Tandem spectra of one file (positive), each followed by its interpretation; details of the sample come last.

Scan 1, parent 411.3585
# 50-100%
84.081 [C5H10N+]; 129.102
# 20-50%
130.086 [C6H12NO2+]; 147.113 [C6H15N2O2+]; 411.362 [C24H47N2O3+ precursor]
# 5-20%
81.070 [C6H9+]; 109.101 [C8H13+]
# 0-5%
52.972; 61.955; 174.108
Call: Ion C24H47N2O3+, likely [M+H]+ of C24H46N2O3; structure open. Class: Carboxylic acids and derivatives. (p = 1.00). Observed at 6.0 min.

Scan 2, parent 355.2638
# 50-100%
355.263 [C24H35O2+ precursor]
# 20-50%
69.070 [C5H9+]; 81.070 [C6H9+]; 83.086 [C6H11+]; 95.086 [C7H11+]
# 5-20%
67.055 [C5H7+]; 105.070 [C8H9+]; 107.086 [C8H11+]; 109.101 [C8H13+]; 121.101 [C9H13+]; 123.117 [C9H15+]; 133.101 [C10H13+]; 135.117 [C10H15+]; 145.101 [C11H13+]
Call: Composition C24H35O2+; not identified further. (p = 1.00). Observed at 6.1 min.
Candidates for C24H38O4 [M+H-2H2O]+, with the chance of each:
  Apocholic acid, CC(CCC(=O)O)C1CCC2=C3CCC4CC(O)CCC4(C)C3CC(O)C21C 0.10
  other 0.90

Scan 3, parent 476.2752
# 50-100%
433.233 [C19H39NaO7P+ loss of C2H5N]
# 20-50%
313.274 [C19H37O3+]; 415.222 [C19H37NaO6P+ loss of C2H7NO]
# 5-20%
120.967; 195.003 [C3H9NaO6P+]; 434.237; 476.275 [C21H44NNaO7P+ precursor]
# 0-5%
57.071; 71.086; 95.085; 145.998 [C2H6NNaO3P+]; 164.008 [C2H8NNaO4P+]; 176.992 [C3H7NaO5P+]; 353.266 [C19H38NaO4+]
Call: C21H44NO7P, seen as [M+Na]+: LPE 16:0. Class: lysophosphatidylethanolamine. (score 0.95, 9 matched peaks). Observed at 6.1 min.

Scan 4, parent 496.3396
# 50-100%
104.107 [C5H14NO+]; 184.073 [C5H15NO4P+]
# 20-50%
86.097 [C5H12N+]
# 5-20%
60.081 [C3H10N+]; 125.000 [C2H6O4P+]; 496.340 [C24H51NO7P+ precursor]
# 0-5%
313.273; 478.330 [C24H49NO6P+ loss of H2O]
Call: Level 3: LPC 16:0 | C24H50NO7P | [M+H]+. Observed at 6.1 min.

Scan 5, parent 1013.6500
# 50-100%
104.107 [C5H14NO+]
# 20-50%
459.249; 518.322 [C24H50NNaO7P+]
# 5-20%
86.097 [C5H12N+]; 146.982 [C2H5NaO4P+]; 313.273
# 0-5%
460.253; 519.325
Call: Composition C48H100N2NaO14P2+; not identified further. Class: Glycerophospholipids. (p = 0.99). Observed at 6.2 min.

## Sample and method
Source: Mus musculus
Mass spectrometer: Q Exactive
Study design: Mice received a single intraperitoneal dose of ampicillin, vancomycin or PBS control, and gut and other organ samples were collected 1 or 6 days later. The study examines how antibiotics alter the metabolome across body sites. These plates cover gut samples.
Material: jejunum
Method: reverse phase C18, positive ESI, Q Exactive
Extract: methanol-water (1:1)
Study: ABX 3D Mouse Plates 1-16
MassIVE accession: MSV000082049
